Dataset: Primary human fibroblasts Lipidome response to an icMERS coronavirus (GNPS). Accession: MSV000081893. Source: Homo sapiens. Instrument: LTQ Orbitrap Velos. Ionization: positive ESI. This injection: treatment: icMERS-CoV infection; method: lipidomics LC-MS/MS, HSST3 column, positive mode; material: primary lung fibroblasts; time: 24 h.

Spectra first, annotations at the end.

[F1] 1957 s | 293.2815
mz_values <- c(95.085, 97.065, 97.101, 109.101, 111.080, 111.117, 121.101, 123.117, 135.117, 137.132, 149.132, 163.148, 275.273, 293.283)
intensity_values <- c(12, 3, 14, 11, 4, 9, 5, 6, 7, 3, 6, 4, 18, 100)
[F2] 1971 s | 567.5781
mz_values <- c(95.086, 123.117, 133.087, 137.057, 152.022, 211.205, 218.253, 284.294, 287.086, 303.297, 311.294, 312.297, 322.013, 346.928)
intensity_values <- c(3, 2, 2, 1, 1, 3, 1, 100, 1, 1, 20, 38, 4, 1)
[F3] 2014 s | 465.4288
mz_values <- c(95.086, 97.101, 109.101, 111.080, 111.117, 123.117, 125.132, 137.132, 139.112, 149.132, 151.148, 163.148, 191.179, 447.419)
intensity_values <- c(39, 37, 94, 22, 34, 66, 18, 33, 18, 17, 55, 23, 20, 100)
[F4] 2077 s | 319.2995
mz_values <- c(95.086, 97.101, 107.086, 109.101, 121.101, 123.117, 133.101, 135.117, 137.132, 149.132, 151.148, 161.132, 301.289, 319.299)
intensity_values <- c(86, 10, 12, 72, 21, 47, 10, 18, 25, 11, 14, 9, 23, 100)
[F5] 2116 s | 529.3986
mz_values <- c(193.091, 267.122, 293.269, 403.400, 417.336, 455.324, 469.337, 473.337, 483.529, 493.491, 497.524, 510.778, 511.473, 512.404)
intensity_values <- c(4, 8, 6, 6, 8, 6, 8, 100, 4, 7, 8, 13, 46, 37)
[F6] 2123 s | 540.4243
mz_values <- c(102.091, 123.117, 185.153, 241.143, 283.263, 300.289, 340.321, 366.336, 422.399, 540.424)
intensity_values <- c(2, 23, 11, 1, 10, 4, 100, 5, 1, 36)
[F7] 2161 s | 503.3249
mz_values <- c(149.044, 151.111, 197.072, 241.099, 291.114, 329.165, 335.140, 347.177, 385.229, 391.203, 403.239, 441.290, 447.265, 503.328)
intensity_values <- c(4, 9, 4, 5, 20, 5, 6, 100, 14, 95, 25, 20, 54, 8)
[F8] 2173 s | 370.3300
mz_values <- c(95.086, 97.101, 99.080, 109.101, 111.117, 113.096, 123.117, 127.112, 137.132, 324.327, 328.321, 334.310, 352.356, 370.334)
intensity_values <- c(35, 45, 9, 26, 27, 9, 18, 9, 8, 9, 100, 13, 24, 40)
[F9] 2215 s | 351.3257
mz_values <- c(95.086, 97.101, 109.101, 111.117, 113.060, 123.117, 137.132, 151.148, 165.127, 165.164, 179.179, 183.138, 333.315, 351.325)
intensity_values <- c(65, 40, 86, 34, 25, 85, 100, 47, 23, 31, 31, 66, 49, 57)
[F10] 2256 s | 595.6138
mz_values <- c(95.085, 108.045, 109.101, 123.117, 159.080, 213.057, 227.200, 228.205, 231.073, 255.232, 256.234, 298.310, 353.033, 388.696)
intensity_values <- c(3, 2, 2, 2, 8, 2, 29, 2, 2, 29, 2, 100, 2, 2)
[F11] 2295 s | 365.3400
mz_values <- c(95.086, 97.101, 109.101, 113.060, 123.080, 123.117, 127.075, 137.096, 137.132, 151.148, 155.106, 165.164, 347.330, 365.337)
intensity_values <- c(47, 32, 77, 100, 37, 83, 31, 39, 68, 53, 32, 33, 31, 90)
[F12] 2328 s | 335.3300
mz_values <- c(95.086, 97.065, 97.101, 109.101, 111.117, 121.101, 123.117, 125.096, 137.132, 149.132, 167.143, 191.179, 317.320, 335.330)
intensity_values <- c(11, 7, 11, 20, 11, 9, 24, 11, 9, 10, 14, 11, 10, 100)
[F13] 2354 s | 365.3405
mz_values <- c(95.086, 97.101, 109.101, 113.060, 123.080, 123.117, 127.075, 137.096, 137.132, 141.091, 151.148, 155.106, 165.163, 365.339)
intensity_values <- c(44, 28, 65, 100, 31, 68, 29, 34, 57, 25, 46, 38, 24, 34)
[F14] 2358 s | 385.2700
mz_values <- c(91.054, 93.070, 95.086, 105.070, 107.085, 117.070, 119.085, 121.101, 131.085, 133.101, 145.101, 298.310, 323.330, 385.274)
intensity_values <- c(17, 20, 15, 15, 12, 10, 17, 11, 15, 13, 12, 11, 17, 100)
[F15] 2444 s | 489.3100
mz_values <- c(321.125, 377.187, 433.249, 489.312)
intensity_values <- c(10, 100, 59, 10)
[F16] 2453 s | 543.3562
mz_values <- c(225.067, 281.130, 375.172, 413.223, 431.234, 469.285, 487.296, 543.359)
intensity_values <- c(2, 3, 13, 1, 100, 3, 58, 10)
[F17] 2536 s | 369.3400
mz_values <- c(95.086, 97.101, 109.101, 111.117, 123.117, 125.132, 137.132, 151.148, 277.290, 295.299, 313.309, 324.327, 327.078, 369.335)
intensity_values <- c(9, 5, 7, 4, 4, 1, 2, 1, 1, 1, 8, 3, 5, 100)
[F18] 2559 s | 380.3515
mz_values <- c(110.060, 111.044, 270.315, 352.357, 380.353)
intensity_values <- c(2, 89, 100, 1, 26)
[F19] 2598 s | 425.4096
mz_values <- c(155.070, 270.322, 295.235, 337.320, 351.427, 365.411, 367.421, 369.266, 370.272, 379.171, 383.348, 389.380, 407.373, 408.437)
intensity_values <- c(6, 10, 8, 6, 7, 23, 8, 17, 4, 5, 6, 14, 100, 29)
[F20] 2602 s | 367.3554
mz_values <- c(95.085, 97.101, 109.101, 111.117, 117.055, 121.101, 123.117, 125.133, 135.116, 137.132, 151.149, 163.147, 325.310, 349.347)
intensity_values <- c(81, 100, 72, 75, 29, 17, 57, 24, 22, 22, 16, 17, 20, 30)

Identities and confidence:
F1 (293.2815): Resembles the [M+H-H2O]+ spectrum of Lactobacillic acid (CCCCCCC1CC1CCCCCCCCCC(=O)O, m/z 279.2682); the precursor differs by +CH2. Ion formula C20H37O+. Reads as one more CH2 (methylated form or homolog).
Fragment ions: 293.283 C20H37O+ (precursor); 275.273 C20H35+ loss of H2O; 163.148 C12H19+; 149.132 C11H17+; 137.132 C10H17+; 135.117 C10H15+; 123.117 C9H15+; 121.101 C9H13+; 111.117 C8H15+; 111.080 C7H11O+; 109.101 C8H13+; 97.101 C7H13+; 97.065 C6H9O+; 95.085 C7H11+
F2 (567.5781): Ion formula C36H75N2O2+; adduct and structure open.
Fragment ions: 311.294 C20H39O2+; 284.294 C18H38NO+
F3 (465.4288): Ion formula C30H57O3+; adduct and structure open.
Fragment ions: 447.419 C30H55O2+ loss of H2O; 191.179 C14H23+; 163.148 C12H19+; 151.148 C11H19+; 149.132 C11H17+; 139.112 C9H15O+; 137.132 C10H17+; 125.132 C9H17+; 123.117 C9H15+; 111.117 C8H15+; 111.080 C7H11O+; 109.101 C8H13+; 97.101 C7H13+; 95.086 C7H11+
F4 (319.2995): Ion formula C22H39O+; adduct and structure open. Class: Fatty Acyls. (p = 1.00).
Fragment ions: 319.299 C22H39O+ (precursor); 301.289 C22H37+ loss of H2O; 161.132 C12H17+; 151.148 C11H19+; 149.132 C11H17+; 137.132 C10H17+; 135.117 C10H15+; 133.101 C10H13+; 123.117 C9H15+; 121.101 C9H13+; 109.101 C8H13+; 107.086 C8H11+; 97.101 C7H13+; 95.086 C7H11+
F5 (529.3986): Ion formula C32H53N2O4+; adduct and structure open. Another ion of the same compound would help confirm this.
Fragment ions: 473.337 C28H45N2O4+ loss of C4H8; 469.337 C29H45N2O3+ loss of C3H8O; 455.324 C28H43N2O3+ loss of C4H10O; 417.336 C27H45O3+
F6 (540.4243): Ion C31H58NO6+, likely [M+H]+ of C31H57NO6; structure open. Class: Fatty Acyls.
Ranked candidates for C31H57NO6 [M+H]+: CCCCCCCCCCCCCCCC(=O)OCCN1C(C)(C)CC(OC(=O)CCC(=O)O)CC1(C)C (in silico), p=22%; not listed, p=78%
Fragment ions: 540.424 C31H58NO6+ (precursor); 366.336 C23H44NO2+; 340.321 C21H42NO2+; 300.289 C18H38NO2+; 283.263 C18H35O2+; 185.153 C11H21O2+; 123.117 C9H15+
F7 (503.3249): Ion C30H48O4P+, likely [M+H]+ of C30H47O4P; structure open. Class: Benzene and substituted derivatives. (p = 0.95).
Ranked candidates for C30H47O4P [M+H]+: bis(2,4-ditert-butylphenyl) 2-hydroxyethyl phosphite, CC(C)(C)c1ccc(OP(OCCO)Oc2ccc(C(C)(C)C)cc2C(C)(C)C)c(C(C)(C)C)c1, p=24%; not listed, p=76%
Fragment ions: 503.328 C30H48O4P+ (precursor); 447.265 C26H40O4P+ loss of C4H8; 403.239 C24H36O3P+; 391.203 C22H32O4P+; 347.177 C20H28O3P+; 335.140 C18H24O4P+; 291.114 C16H20O3P+; 151.111 C10H15O+
F8 (370.3300): Ion C22H44NO3+, likely [M+H]+ of C22H43NO3; structure open.
Fragment ions: 370.334 C22H44NO3+ (precursor); 334.310 C22H40NO+ loss of 2 H2O; 328.321 C20H42NO2+ loss of C2H2O; 324.327 C21H42NO+ loss of CH2O2; 137.132 C10H17+; 127.112 C8H15O+; 123.117 C9H15+; 113.096 C7H13O+; 111.117 C8H15+; 109.101 C8H13+; 99.080 C6H11O+; 97.101 C7H13+; 95.086 C7H11+
F9 (351.3257): Ion formula C23H43O2+; adduct and structure open.
Fragment ions: 351.325 C23H43O2+ (precursor); 333.315 C23H41O+ loss of H2O; 183.138 C11H19O2+; 179.179 C13H23+; 165.164 C12H21+; 165.127 C11H17O+; 151.148 C11H19+; 137.132 C10H17+; 123.117 C9H15+; 113.060 C6H9O2+; 111.117 C8H15+; 109.101 C8H13+; 97.101 C7H13+; 95.086 C7H11+
F10 (595.6138): Ion formula C38H79N2O2+; adduct and structure open. (p = 0.98).
Fragment ions: 298.310 C19H40NO+; 255.232 C16H31O2+; 227.200 C14H27O2+
F11 (365.3400): Ion formula C24H45O2+; adduct and structure open.
Fragment ions: 365.337 C24H45O2+ (precursor); 347.330 C24H43O+ loss of H2O; 165.164 C12H21+; 155.106 C9H15O2+; 151.148 C11H19+; 137.132 C10H17+; 137.096 C9H13O+; 127.075 C7H11O2+; 123.117 C9H15+; 123.080 C8H11O+; 113.060 C6H9O2+; 109.101 C8H13+; 97.101 C7H13+; 95.086 C7H11+
F12 (335.3300): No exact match. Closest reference: Lactobacillic acid, CCCCCCC1CC1CCCCCCCCCC(=O)O ([M+H-H2O]+ 279.2682), shifted by +56.0626 (+C4H8). That gives C23H43O+. Treat the relationship as a lead only.
Fragment ions: 335.330 C23H43O+ (precursor); 317.320 C23H41+ loss of H2O; 191.179 C14H23+; 167.143 C11H19O+; 149.132 C11H17+; 137.132 C10H17+; 125.096 C8H13O+; 123.117 C9H15+; 121.101 C9H13+; 111.117 C8H15+; 109.101 C8H13+; 97.101 C7H13+; 97.065 C6H9O+; 95.086 C7H11+
F13 (365.3405): Ion C24H45O2+, likely [M+H]+ of C24H44O2; structure open. (p = 0.94).
Fragment ions: 365.339 C24H45O2+ (precursor); 165.163 C12H21+; 155.106 C9H15O2+; 151.148 C11H19+; 141.091 C8H13O2+; 137.132 C10H17+; 137.096 C9H13O+; 127.075 C7H11O2+; 123.117 C9H15+; 123.080 C8H11O+; 113.060 C6H9O2+; 109.101 C8H13+; 97.101 C7H13+; 95.086 C7H11+
F14 (385.2700): Ion formula C25H37O3+; adduct and structure open.
Fragment ions: 385.274 C25H37O3+ (precursor); 145.101 C11H13+; 133.101 C10H13+; 131.085 C10H11+; 121.101 C9H13+; 119.085 C9H11+; 117.070 C9H9+; 107.085 C8H11+; 105.070 C8H9+; 95.086 C7H11+; 93.070 C7H9+; 91.054 C7H7+
F15 (489.3100): Ion C29H46O4P+, likely [M+H]+ of C29H45O4P; structure open.
Ranked candidates for C29H45O4P [M+H]+: bis(2,4-ditert-butylphenyl) methyl phosphate, COP(=O)(Oc1ccc(C(C)(C)C)cc1C(C)(C)C)Oc1ccc(C(C)(C)C)cc1C(C)(C)C, p=20%; not listed, p=80%
Fragment ions: 489.312 C29H46O4P+ (precursor); 433.249 C25H38O4P+ loss of C4H8; 377.187 C21H30O4P+; 321.125 C17H22O4P+
F16 (543.3562): Ion C33H52O4P+, likely [M+H]+ of C33H51O4P; structure open. (p = 0.91).
Fragment ions: 543.359 C33H52O4P+ (precursor); 487.296 C29H44O4P+ loss of C4H8; 431.234 C25H36O4P+; 375.172 C21H28O4P+
F17 (369.3400): Ion formula C23H45O3+; adduct and structure open. (p = 0.96).
Fragment ions: 369.335 C23H45O3+ (precursor); 313.309 C20H41O2+ loss of C3H4O; 295.299 C20H39O+ loss of C3H6O2; 277.290 C20H37+ loss of C3H8O3; 151.148 C11H19+; 137.132 C10H17+; 125.132 C9H17+; 123.117 C9H15+; 111.117 C8H15+; 109.101 C8H13+; 97.101 C7H13+; 95.086 C7H11+
F18 (380.3515): Ion C24H46NO2+, likely [M+H]+ of C24H45NO2; structure open. (p = 0.92).
Ranked candidates for C24H45NO2 [M+H]+: CCCCCCCCCCCCCCCCCCNCc1ccc(CO)o1 (in silico), p=23%; not listed, p=77%
Fragment ions: 380.353 C24H46NO2+ (precursor); 270.315 C18H40N+; 111.044 C6H7O2+
F19 (425.4096): Ion formula C26H53N2O2+; adduct and structure open. Another ion of the same compound would help confirm this.
Fragment ions: 337.320 C21H41N2O+ loss of C5H12O
F20 (367.3554): Ion C24H47O2+, likely [M+H]+ of C24H46O2; structure open.
Fragment ions: 349.347 C24H45O+ loss of H2O; 325.310 C21H41O2+ loss of C3H6; 163.147 C12H19+; 151.149 C11H19+; 137.132 C10H17+; 135.116 C10H15+; 125.133 C9H17+; 123.117 C9H15+; 121.101 C9H13+; 111.117 C8H15+; 109.101 C8H13+; 97.101 C7H13+; 95.085 C7H11+
